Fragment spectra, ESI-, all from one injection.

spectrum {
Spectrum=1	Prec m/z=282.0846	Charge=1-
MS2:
61.988 0.153
66.009 0.162
71.014 0.136 [C3H3O2-]
80.038 0.086
80.965 0.146
87.009 0.178 [C3H3O3- (loss of C7H9N5O2)]
107.049 0.155 [C5H5N3-•]
108.045 0.144 [C6H6NO- (loss of C4H6N4O4)]
122.072 0.887 [C6H8N3- (loss of C4H4N2O5)]
126.031 0.161 [C4H4N3O2- (loss of C6H8N2O3)]
133.015 0.392
134.037 0.121
149.034 0.120 [C5H3N5O-•]
150.042 1.000 [C5H4N5O- (loss of C5H8O4)]
151.050 0.099 [C7H7N2O2- (loss of C3H5N3O3)]
166.062 0.092 [C7H8N3O2- (loss of C3H4N2O3)]
178.027 0.112
193.050 0.109 [C8H7N3O3-•]
}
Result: The ion is C10H12N5O5-. Observed at 771 s. Energy setting: 77.

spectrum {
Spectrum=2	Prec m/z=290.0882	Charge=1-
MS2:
59.013 0.250 [C2H3O2-]
71.014 0.378 [C3H3O2-]
72.993 0.112 [C2HO3-]
73.029 0.089 [C3H5O2-]
79.957 0.157
80.965 0.138
84.045 0.112 [C4H6NO-]
85.029 0.232 [C4H5O2-]
87.009 0.307 [C3H3O3-]
89.024 0.196 [C3H5O3-]
94.030 0.091 [C5H4NO- (loss of C6H12O7)]
99.009 0.081 [C4H3O3- (loss of C7H13NO5)]
99.045 0.075 [C5H7O2- (loss of C6H9NO6)]
101.024 0.144 [C4H5O3- (loss of C7H11NO5)]
126.056 0.115 [C6H8NO2- (loss of C5H8O6)]
128.035 1.000 [C5H6NO3- (loss of C6H10O5)]
145.098 0.086
290.089 0.096 [C11H16NO8- precursor]
}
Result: The ion is C11H16NO8-. Observed at 779 s. Energy setting: 77.

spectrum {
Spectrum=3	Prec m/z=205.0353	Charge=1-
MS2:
60.993 0.281 [CHO3- (loss of C6H8O4)]
69.034 0.107 [C4H5O- (loss of C3H4O6)]
71.014 0.132 [C3H3O2- (loss of C4H6O5)]
72.993 0.580 [C2HO3- (loss of C5H8O4)]
75.008 0.220 [C2H3O3- (loss of C5H6O4)]
79.957 0.216
80.965 0.147
81.034 0.452 [C5H5O- (loss of C2H4O6)]
85.029 0.178 [C4H5O2- (loss of C3H4O5)]
97.030 0.074 [C5H5O2- (loss of C2H4O5)]
99.009 0.413 [C4H3O3- (loss of C3H6O4)]
100.040 0.202
113.024 0.096 [C5H5O3- (loss of C2H4O4)]
125.024 1.000 [C6H5O3- (loss of CH4O4)]
131.035 0.090 [C5H7O4- (loss of C2H2O3)]
162.056 0.125
166.054 0.079
205.035 0.177 [C7H9O7- precursor]
}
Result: Likely formula C7H10O7 ([M-H]-, ion C7H9O7-). Observed at 779 s. Energy setting: 77.
Chance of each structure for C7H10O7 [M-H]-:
- O=C(O)C(O)CC1OC(=O)C(O)C1O: 0.14
- 2,6-dihydroxy-4-oxoheptanedioic acid, O=C(CC(O)C(=O)O)CC(O)C(=O)O: 0.04
- not listed: 0.82

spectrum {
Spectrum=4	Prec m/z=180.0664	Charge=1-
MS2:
71.014 0.039
72.009 0.474 [C2H2NO2- (loss of C7H8O)]
72.993 0.084
73.029 0.110
74.024 0.053 [C2H4NO2- (loss of C7H6O)]
74.993 0.037
79.957 0.254
80.965 0.388
93.034 0.302 [C6H5O- (loss of C3H5NO2)]
94.030 0.038
106.981 0.099
119.050 1.000 [C8H7O- (loss of CH3NO2)]
120.053 0.119
134.061 0.046 [C8H8NO- (loss of CH2O2)]
136.077 0.043 [C8H10NO- (loss of CO2)]
163.040 0.808 [C9H7O3- (loss of NH3)]
164.043 0.106
180.067 0.486 [C9H10NO3- precursor]
}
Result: Level 3: C9H11NO3 | [M-H]- | Tyrosine or isomer | NC(Cc1ccc(O)cc1)C(=O)O Could also be 3-Hydroxyphenylalanine (NC(Cc1cccc(O)c1)C(=O)O). Belongs to Organic acids and derivatives > Carboxylic acids and derivatives. Observed at 785 s. Energy setting: 77.

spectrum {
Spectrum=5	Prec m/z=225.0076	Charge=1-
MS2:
57.034 0.078 [C3H5O- (loss of C3H4O6S)]
66.035 0.136
71.014 0.046 [C3H3O2- (loss of C3H6O5S)]
79.957 0.256
80.965 1.000 [HO3S- (loss of C6H8O4)]
81.034 0.041 [C5H5O- (loss of CH4O6S)]
83.050 0.145 [C5H7O- (loss of CH2O6S)]
85.029 0.216 [C4H5O2- (loss of C2H4O5S)]
94.030 0.246
109.041 0.148
113.024 0.163 [C5H5O3- (loss of CH4O4S)]
113.035 0.047
134.061 0.037
136.077 0.119
143.035 0.057 [C6H7O4- (loss of H2O3S)]
154.062 0.075
194.997 0.054 [C5H7O6S- (loss of CH2O)]
225.007 0.092 [C6H9O7S- precursor]
}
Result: Likely formula C6H10O7S ([M-H]-, ion C6H9O7S-). Observed at 772 s. Energy setting: 77.

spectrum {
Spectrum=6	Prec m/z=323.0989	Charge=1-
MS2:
59.013 0.367 [C2H3O2-]
69.034 0.093 [C4H5O-]
71.014 1.000 [C3H3O2-]
72.993 0.158 [C2HO3-]
73.029 0.162 [C3H5O2-]
79.957 0.132
80.965 0.190
85.029 0.495 [C4H5O2-]
87.009 0.373 [C3H3O3-]
89.024 0.357 [C3H5O3-]
95.014 0.096 [C5H3O2-]
97.030 0.108 [C5H5O2-]
99.045 0.097 [C5H7O2-]
101.024 0.344 [C4H5O3-]
113.024 0.460 [C5H5O3-]
125.024 0.113 [C6H5O3- (loss of C6H14O7)]
143.035 0.114 [C6H7O4- (loss of C6H12O6)]
248.065 0.100
}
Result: Likely formula C12H20O10 ([M-H]-, ion C12H19O10-). Likely class: Organooxygen compounds. Observed at 754 s. Energy setting: 77.

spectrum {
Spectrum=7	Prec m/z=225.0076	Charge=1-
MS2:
57.034 0.093 [C3H5O- (loss of C3H4O6S)]
59.013 0.037
66.035 0.031
71.014 0.031
79.957 0.264
80.965 1.000 [HO3S- (loss of C6H8O4)]
81.034 0.040 [C5H5O- (loss of CH4O6S)]
83.050 0.160 [C5H7O- (loss of CH2O6S)]
85.029 0.214 [C4H5O2- (loss of C2H4O5S)]
94.030 0.059
99.045 0.041 [C5H7O2- (loss of CH2O5S)]
108.045 0.031
113.024 0.170 [C5H5O3- (loss of CH4O4S)]
136.077 0.045
194.997 0.074 [C5H7O6S- (loss of CH2O)]
225.007 0.061 [C6H9O7S- precursor]
}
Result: Likely formula C6H10O7S ([M-H]-, ion C6H9O7S-). Observed at 757 s. Energy setting: 77.

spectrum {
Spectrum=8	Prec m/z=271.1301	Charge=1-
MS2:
59.013 0.086 [C2H3O2-]
71.014 0.078 [C3H3O2-]
79.957 0.100
85.029 0.064 [C4H5O2- (loss of C8H14N2O3)]
87.009 0.056 [C3H3O3- (loss of C9H16N2O2)]
94.030 0.073 [C5H4NO- (loss of C7H15NO4)]
108.045 0.061 [C6H6NO- (loss of C6H13NO4)]
110.025 0.107 [C5H4NO2- (loss of C7H15NO3)]
114.056 0.091 [C5H8NO2- (loss of C7H11NO3)]
124.040 0.094 [C6H6NO2- (loss of C6H13NO3)]
125.024 0.059 [C6H5O3- (loss of C6H14N2O2)]
126.056 0.077 [C6H8NO2- (loss of C6H11NO3)]
141.043 0.416 [C6H7NO3-•]
142.051 1.000 [C6H8NO3- (loss of C6H11NO2)]
143.054 0.081
208.098 0.081 [C11H14NO3- (loss of CH5NO2)]
210.113 0.286 [C11H16NO3- (loss of CH3NO2)]
271.129 0.094 [C12H19N2O5- precursor]
}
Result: Likely formula C12H20N2O5 ([M-H]-, ion C12H19N2O5-). Observed at 768 s. Energy setting: 77.

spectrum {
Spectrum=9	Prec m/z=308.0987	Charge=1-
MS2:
59.013 0.073 [C2H3O2-]
71.014 0.153 [C3H3O2-]
72.009 0.100 [C2H2NO2-]
72.993 0.068 [C2HO3-]
79.957 0.276
80.965 0.545
85.029 0.097 [C4H5O2-]
87.009 1.000 [C3H3O3-]
88.012 0.052
93.046 0.051
98.061 0.232 [C5H8NO-]
100.040 0.049 [C4H6NO2-]
106.042 0.086
107.050 0.387 [C7H7O-]
108.021 0.070
124.040 0.058 [C6H6NO2- (loss of C5H12O7)]
170.046 0.056 [C7H8NO4- (loss of C4H10O5)]
202.049 0.468 [C8H10O6-•]
}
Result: The ion is C11H18NO9-. Observed at 786 s. Energy setting: 77.

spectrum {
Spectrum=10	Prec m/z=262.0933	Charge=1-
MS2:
58.029 0.033
59.013 0.079 [C2H3O2-]
71.014 0.052 [C3H3O2- (loss of C7H13NO5)]
71.050 0.077 [C4H7O- (loss of C6H9NO6)]
72.993 0.059 [C2HO3- (loss of C8H15NO4)]
75.009 0.056 [C2H3O3- (loss of C8H13NO4)]
79.957 0.033
80.965 0.041
82.030 0.032
88.040 0.046 [C3H6NO2- (loss of C7H10O5)]
89.024 0.037
96.045 0.045 [C5H6NO- (loss of C5H10O6)]
98.061 1.000 [C5H8NO- (loss of C5H8O6)]
99.064 0.060
110.061 0.042 [C6H8NO- (loss of C4H8O6)]
142.051 0.146 [C6H8NO3- (loss of C4H8O4)]
146.036 0.033
156.943 0.047
}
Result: The ion is C10H16NO7-. Observed at 782 s. Energy setting: 77.

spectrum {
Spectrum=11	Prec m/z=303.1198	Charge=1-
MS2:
59.013 0.259 [C2H3O2-]
71.014 0.252 [C3H3O2-]
79.957 0.153
80.965 0.132
93.046 0.223 [C5H5N2-]
96.009 0.134 [C4H2NO2-]
99.045 0.301 [C5H7O2-]
108.045 0.164 [C6H6NO- (loss of C6H13NO6)]
110.025 0.540 [C5H4NO2- (loss of C7H15NO5)]
111.006 0.137
121.041 0.228 [C6H5N2O- (loss of C6H14O6)]
123.056 1.000 [C6H7N2O- (loss of C6H12O6)]
135.056 0.348 [C7H7N2O- (loss of C5H12O6)]
139.038 0.148
165.067 0.186 [C8H9N2O2- (loss of C4H10O5)]
188.044 0.137 [C6H8N2O5-•]
213.088 0.238 [C9H13N2O4- (loss of C3H6O3)]
240.087 0.153 [C11H14NO5- (loss of CH5NO2)]
}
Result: Ion formula probably C12H19N2O7-. This ion alone may not settle the call. Observed at 779 s. Energy setting: 77.

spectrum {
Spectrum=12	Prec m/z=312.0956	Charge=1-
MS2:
59.013 0.118 [C2H3O2-]
59.985 0.123
66.009 0.385
71.014 0.152 [C3H3O2-]
79.957 0.121
80.965 0.126
85.029 0.290 [C4H5O2-]
94.030 0.126 [C5H4NO-]
106.028 0.214 [C4H2N4-•]
108.020 0.118 [C4H2N3O-]
124.040 0.255 [C6H6NO2- (loss of C5H8N4O4)]
125.047 0.632 [C4H5N4O- (loss of C7H9NO5)]
133.016 0.787
149.034 0.207 [C5H3N5O-•]
150.042 1.000 [C5H4N5O- (loss of C6H10O5)]
151.026 0.210 [C5H3N4O2- (loss of C6H11NO4)]
188.939 0.151
190.073 0.144 [C8H8N5O- (loss of C3H6O5)]
}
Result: Likely formula C11H15N5O6 ([M-H]-, ion C11H14N5O6-). Observed at 780 s. Energy setting: 77.

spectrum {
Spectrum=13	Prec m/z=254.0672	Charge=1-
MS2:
59.013 0.156 [C2H3O2- (loss of C9H9NO4)]
69.034 0.539 [C4H5O- (loss of C7H7NO5)]
71.014 0.101 [C3H3O2- (loss of C8H9NO4)]
80.965 0.091
85.029 0.091 [C4H5O2- (loss of C7H7NO4)]
95.025 0.129
96.045 0.077 [C5H6NO- (loss of C6H6O5)]
124.041 0.081 [C6H6NO2- (loss of C5H6O4)]
125.024 0.193 [C6H5O3- (loss of C5H7NO3)]
128.035 0.933 [C5H6NO3- (loss of C6H6O3)]
141.043 0.168 [C6H7NO3-•]
142.051 0.082 [C6H8NO3- (loss of C5H4O3)]
154.051 0.120 [C7H8NO3- (loss of C4H4O3)]
168.067 0.105 [C8H10NO3- (loss of C3H2O3)]
182.082 0.769 [C9H12NO3- (loss of C2O3)]
210.077 1.000 [C10H12NO4- (loss of CO2)]
211.081 0.090
254.067 0.652 [C11H12NO6- precursor]
}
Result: Likely formula C11H13NO6 ([M-H]-, ion C11H12NO6-). Likely class: Carboxylic acids and derivatives. Observed at 753 s. Energy setting: 77.
Chance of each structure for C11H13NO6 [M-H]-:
- 2-[(2-methylfuran-3-carbonyl)amino]pentanedioic acid, Cc1occc1C(=O)NC(CCC(=O)O)C(=O)O: 0.15
- not listed: 0.85

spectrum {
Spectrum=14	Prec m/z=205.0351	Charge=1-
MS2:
56.995 0.701
59.013 0.423 [C2H3O2- (loss of C5H6O5)]
59.985 0.628
71.014 0.350 [C3H3O2- (loss of C4H6O5)]
72.993 0.410 [C2HO3- (loss of C5H8O4)]
73.029 0.151 [C3H5O2- (loss of C4H4O5)]
75.008 0.161 [C2H3O3- (loss of C5H6O4)]
79.957 0.607
80.965 0.511
85.029 0.226 [C4H5O2- (loss of C3H4O5)]
87.009 0.222 [C3H3O3- (loss of C4H6O4)]
89.024 0.179 [C3H5O3- (loss of C4H4O4)]
99.009 0.152 [C4H3O3- (loss of C3H6O4)]
117.019 1.000 [C4H5O4- (loss of C3H4O3)]
126.028 0.203
162.056 0.280
168.078 0.201
188.939 0.433
}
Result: The ion is C7H9O7-. Observed at 767 s. Energy setting: 77.

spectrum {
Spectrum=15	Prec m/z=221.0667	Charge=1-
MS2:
59.013 0.137 [C2H3O2- (loss of C6H10O5)]
60.993 1.000 [CHO3- (loss of C7H12O4)]
71.014 0.214 [C3H3O2- (loss of C5H10O5)]
72.993 0.140 [C2HO3- (loss of C6H12O4)]
79.957 0.147
80.965 0.227
85.029 0.681 [C4H5O2- (loss of C4H8O5)]
87.045 0.073 [C4H7O2- (loss of C4H6O5)]
89.024 0.094 [C3H5O3- (loss of C5H8O4)]
99.045 0.094 [C5H7O2- (loss of C3H6O5)]
101.024 0.130 [C4H5O3- (loss of C4H8O4)]
111.045 0.106 [C6H7O2- (loss of C2H6O5)]
113.024 0.083 [C5H5O3- (loss of C3H8O4)]
118.041 0.079
131.035 0.158 [C5H7O4- (loss of C3H6O3)]
160.040 0.278
162.020 0.097
221.067 0.470 [C8H13O7- precursor]
}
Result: The ion is C8H13O7-. Observed at 775 s. Energy setting: 77.

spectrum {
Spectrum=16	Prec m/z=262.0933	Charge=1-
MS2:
58.029 0.042 [C2H4NO-]
59.013 0.090 [C2H3O2-]
71.014 0.053 [C3H3O2- (loss of C7H13NO5)]
71.050 0.081 [C4H7O- (loss of C6H9NO6)]
79.957 0.044
80.965 0.041
82.030 0.033
96.045 0.035
98.061 1.000 [C5H8NO- (loss of C5H8O6)]
99.064 0.055
110.061 0.048 [C6H8NO- (loss of C4H8O6)]
142.051 0.127 [C6H8NO3- (loss of C4H8O4)]
152.071 0.045 [C8H10NO2- (loss of C2H6O5)]
156.943 0.032
}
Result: Likely formula C10H17NO7 ([M-H]-, ion C10H16NO7-). Observed at 768 s. Energy setting: 77.

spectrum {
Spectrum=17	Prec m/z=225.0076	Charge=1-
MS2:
57.034 0.049 [C3H5O- (loss of C3H4O6S)]
71.014 0.080 [C3H3O2- (loss of C3H6O5S)]
79.957 0.158
80.965 1.000 [HO3S- (loss of C6H8O4)]
81.034 0.044 [C5H5O- (loss of CH4O6S)]
83.050 0.118 [C5H7O- (loss of CH2O6S)]
85.029 0.135 [C4H5O2- (loss of C2H4O5S)]
93.046 0.038
94.030 0.259
108.045 0.037
113.024 0.101 [C5H5O3- (loss of CH4O4S)]
134.061 0.070
136.077 0.181
143.035 0.144 [C6H7O4- (loss of H2O3S)]
154.062 0.117
180.066 0.062
182.082 0.044
225.007 0.124 [C6H9O7S- precursor]
}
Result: Likely formula C6H10O7S ([M-H]-, ion C6H9O7S-). Observed at 786 s. Energy setting: 77.

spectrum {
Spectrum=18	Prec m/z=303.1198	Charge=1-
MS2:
59.013 0.278 [C2H3O2-]
71.014 0.202 [C3H3O2-]
79.957 0.121
89.024 0.094 [C3H5O3-]
93.046 0.202 [C5H5N2-]
96.009 0.076 [C4H2NO2-]
96.045 0.121 [C5H6NO-]
109.041 0.103 [C5H5N2O- (loss of C7H14O6)]
110.025 0.848 [C5H4NO2- (loss of C7H15NO5)]
112.040 0.115 [C5H6NO2- (loss of C7H13NO5)]
121.041 0.340 [C6H5N2O- (loss of C6H14O6)]
123.056 1.000 [C6H7N2O- (loss of C6H12O6)]
135.056 0.258 [C7H7N2O- (loss of C5H12O6)]
165.067 0.199 [C8H9N2O2- (loss of C4H10O5)]
172.024 0.240
194.082 0.113 [C10H12NO3- (loss of C2H7NO4)]
213.088 0.096 [C9H13N2O4- (loss of C3H6O3)]
240.087 0.262 [C11H14NO5- (loss of CH5NO2)]
}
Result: Formula only (level 4): ion C12H19N2O7-; adduct uncertain. Observed at 764 s. Energy setting: 77.

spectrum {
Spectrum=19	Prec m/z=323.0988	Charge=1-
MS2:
59.013 0.458 [C2H3O2-]
71.014 1.000 [C3H3O2-]
72.993 0.132 [C2HO3-]
73.029 0.212 [C3H5O2-]
78.959 0.233
79.957 0.152
80.965 0.238
85.029 0.398 [C4H5O2-]
87.009 0.431 [C3H3O3-]
89.024 0.399 [C3H5O3-]
97.029 0.142 [C5H5O2-]
99.045 0.173 [C5H7O2-]
101.024 0.371 [C4H5O3-]
113.024 0.444 [C5H5O3-]
125.024 0.130 [C6H5O3- (loss of C6H14O7)]
143.035 0.109 [C6H7O4- (loss of C6H12O6)]
161.046 0.170 [C6H9O5- (loss of C6H10O5)]
323.098 0.140 [C12H19O10- precursor]
}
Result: Likely formula C12H20O10 ([M-H]-, ion C12H19O10-). Likely class: Organooxygen compounds. Observed at 769 s. Energy setting: 77.

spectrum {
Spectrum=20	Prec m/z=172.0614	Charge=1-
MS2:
126.056 0.161 [C6H8NO2- (loss of CH2O2)]
128.072 1.000 [C6H10NO2- (loss of CO2)]
129.075 0.071
172.061 0.467 [C7H10NO4- precursor]
}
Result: The ion is C7H10NO4-. Observed at 774 s. Energy setting: 77.

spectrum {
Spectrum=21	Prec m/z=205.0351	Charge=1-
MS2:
69.034 0.115 [C4H5O- (loss of C3H4O6)]
71.014 0.119 [C3H3O2- (loss of C4H6O5)]
72.993 0.571 [C2HO3- (loss of C5H8O4)]
74.024 0.088
75.009 0.263 [C2H3O3- (loss of C5H6O4)]
79.957 0.406
80.965 0.236
81.034 0.508 [C5H5O- (loss of C2H4O6)]
85.029 0.210 [C4H5O2- (loss of C3H4O5)]
99.009 0.433 [C4H3O3- (loss of C3H6O4)]
113.024 0.128 [C5H5O3- (loss of C2H4O4)]
125.024 1.000 [C6H5O3- (loss of CH4O4)]
126.028 0.073
131.035 0.114 [C5H7O4- (loss of C2H2O3)]
143.035 0.065 [C6H7O4- (loss of CH2O3)]
162.056 0.140
166.054 0.100
205.035 0.202 [C7H9O7- precursor]
}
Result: Likely formula C7H10O7 ([M-H]-, ion C7H9O7-). Observed at 763 s. Energy setting: 77.
Chance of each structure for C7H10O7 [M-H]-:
- O=C(O)C(O)CC1OC(=O)C(O)C1O: 0.14
- 2,6-dihydroxy-4-oxoheptanedioic acid, O=C(CC(O)C(=O)O)CC(O)C(=O)O: 0.04
- not listed: 0.82

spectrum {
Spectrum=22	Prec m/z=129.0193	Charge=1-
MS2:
85.029 1.000 [C4H5O2- (loss of CO2)]
86.033 0.050
129.019 0.089 [C5H5O4- precursor]
}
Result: The ion is C5H5O4-. Observed at 781 s. Energy setting: 77.

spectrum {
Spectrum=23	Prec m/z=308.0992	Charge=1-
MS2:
59.013 0.089 [C2H3O2-]
71.014 0.105 [C3H3O2-]
72.009 0.074 [C2H2NO2-]
72.993 0.061 [C2HO3-]
74.024 0.053 [C2H4NO2-]
75.009 0.059 [C2H3O3-]
79.957 0.245
80.965 0.402
84.045 0.053 [C4H6NO-]
85.030 0.058 [C4H5O2-]
87.009 1.000 [C3H3O3-]
96.046 0.057 [C5H6NO-]
98.061 0.236 [C5H8NO-]
106.042 0.069
107.050 0.261 [C7H7O-]
108.021 0.056
170.046 0.061 [C7H8NO4- (loss of C4H10O5)]
202.048 0.303 [C8H10O6-•]
}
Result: Likely formula C11H19NO9 ([M-H]-, ion C11H18NO9-). Observed at 787 s. Energy setting: 77.
Chance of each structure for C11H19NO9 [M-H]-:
- N-acetylneuraminate, CC(=O)NC1C(O)CC(O)(C(=O)O)OC1C(O)C(O)CO: 0.09
- Aceneuramic acid, CC(=O)NC(C(O)CC(=O)C(=O)O)C(O)C(O)C(O)CO: 0.05
- not listed: 0.86

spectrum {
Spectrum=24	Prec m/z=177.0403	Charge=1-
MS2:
57.034 0.082 [C3H5O- (loss of C3H4O5)]
59.013 0.196 [C2H3O2- (loss of C4H6O4)]
71.014 0.326 [C3H3O2- (loss of C3H6O4)]
72.009 0.074
72.993 0.241 [C2HO3- (loss of C4H8O3)]
73.029 0.129 [C3H5O2- (loss of C3H4O4)]
79.957 0.111
80.965 0.069
82.030 0.204
85.029 0.626 [C4H5O2- (loss of C2H4O4)]
87.009 1.000 [C3H3O3- (loss of C3H6O3)]
89.024 0.092 [C3H5O3- (loss of C3H4O3)]
94.981 0.094
97.030 0.098 [C5H5O2- (loss of CH4O4)]
99.009 0.064 [C4H3O3- (loss of C2H6O3)]
116.043 0.067
129.019 0.130 [C5H5O4- (loss of CH4O2)]
177.040 0.076 [C6H9O6- precursor]
}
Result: The ion is C6H9O6-. Observed at 756 s. Energy setting: 77.

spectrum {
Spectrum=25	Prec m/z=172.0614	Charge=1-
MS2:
71.014 0.040
79.957 0.042
80.965 0.045
83.050 0.109 [C5H7O- (loss of C2H3NO3)]
99.056 0.128
100.040 0.038
106.029 0.051
108.046 0.042 [C6H6NO- (loss of CH2O2 + H2O)]
111.045 0.055 [C6H7O2- (loss of CH3NO2)]
111.081 0.556
126.056 0.210 [C6H8NO2- (loss of CH2O2)]
127.051 0.067
128.072 1.000 [C6H10NO2- (loss of CO2)]
129.075 0.085
129.092 0.037
143.046 0.042
149.034 0.078
172.061 0.483 [C7H10NO4- precursor]
}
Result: The ion is C7H10NO4-. Observed at 753 s. Energy setting: 77.

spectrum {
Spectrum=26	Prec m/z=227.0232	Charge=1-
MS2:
71.013 0.035
73.029 0.034
73.040 0.038
79.957 0.312
80.965 1.000 [HO3S- (loss of C6H10O4)]
85.029 0.207 [C4H5O2- (loss of C2H6O5S)]
99.045 0.050 [C5H7O2- (loss of CH4O5S)]
106.981 0.048 [C2H3O3S- (loss of C4H8O4)]
114.056 0.032
115.040 0.148 [C5H7O3- (loss of CH4O4S)]
122.976 0.080 [C2H3O4S- (loss of C4H8O3)]
127.040 0.036
152.986 0.093 [C3H5O5S- (loss of C3H6O2)]
227.023 0.137 [C6H11O7S- precursor]
}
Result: Likely formula C6H12O7S ([M-H]-, ion C6H11O7S-). Observed at 771 s. Energy setting: 77.

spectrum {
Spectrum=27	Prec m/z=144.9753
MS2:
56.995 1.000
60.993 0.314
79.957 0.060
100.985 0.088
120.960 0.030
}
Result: Unassigned. Observed at 752 s. Energy setting: 77.

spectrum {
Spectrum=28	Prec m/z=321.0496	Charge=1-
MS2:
59.013 0.033
71.014 0.060
78.959 1.000 [O3P- metaphosphate]
80.965 0.031
96.970 0.136 [H2O4P- dihydrogen phosphate]
125.036 0.195 [C5H5N2O2- (loss of C5H9O6P)]
176.996 0.037 [C5H6O5P- (loss of C5H8N2O3)]
195.006 0.074 [C5H8O6P- (loss of C5H6N2O2)]
}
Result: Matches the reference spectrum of Thymidine 5'-monophosphate. Formula C10H15N2O8P, ion [M-H]-, structure C(OP(=O)(O)O)C1OC(n2cc(C)c(=O)[nH]c2=O)CC1O. Observed at 776 s. Energy setting: 77.

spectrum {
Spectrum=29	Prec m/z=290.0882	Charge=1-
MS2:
71.014 0.035
84.045 0.032
101.024 0.036
128.035 1.000 [C5H6NO3- (loss of C6H10O5)]
129.039 0.053
170.046 0.031
200.056 0.080 [C8H10NO5- (loss of C3H6O3)]
}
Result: Likely formula C11H17NO8 ([M-H]-, ion C11H16NO8-). Likely class: Carboxylic acids and derivatives. Observed at 764 s. Energy setting: 77.
Chance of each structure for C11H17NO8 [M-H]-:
- N-Fructosyl pyroglutamate, O=C(O)C1CCC(=O)N1CC1(O)OC(CO)C(O)C1O: 0.30
- O=C(O)C1CCC(=O)N1CC1(O)OCC(O)C(O)C1O: 0.17
- O=C(CN1C(=O)CCC1C(=O)O)C(O)C(O)C(O)CO: 0.05
- not listed: 0.48

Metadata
Organism listed for the study: Mus musculus
Acquired on: Thermo Q Exactive Orbitrap
Preparation in this study: Stool homogenized in 50% acetonitrile, extracted with cold methanol containing labelled internal standards; 10 uL injected on HILIC (ZIC-pHILIC) LC-MS, Q Exactive Orbitrap, full scan with polarity switching, 85-1275 m/z; IDEOM processing.
Run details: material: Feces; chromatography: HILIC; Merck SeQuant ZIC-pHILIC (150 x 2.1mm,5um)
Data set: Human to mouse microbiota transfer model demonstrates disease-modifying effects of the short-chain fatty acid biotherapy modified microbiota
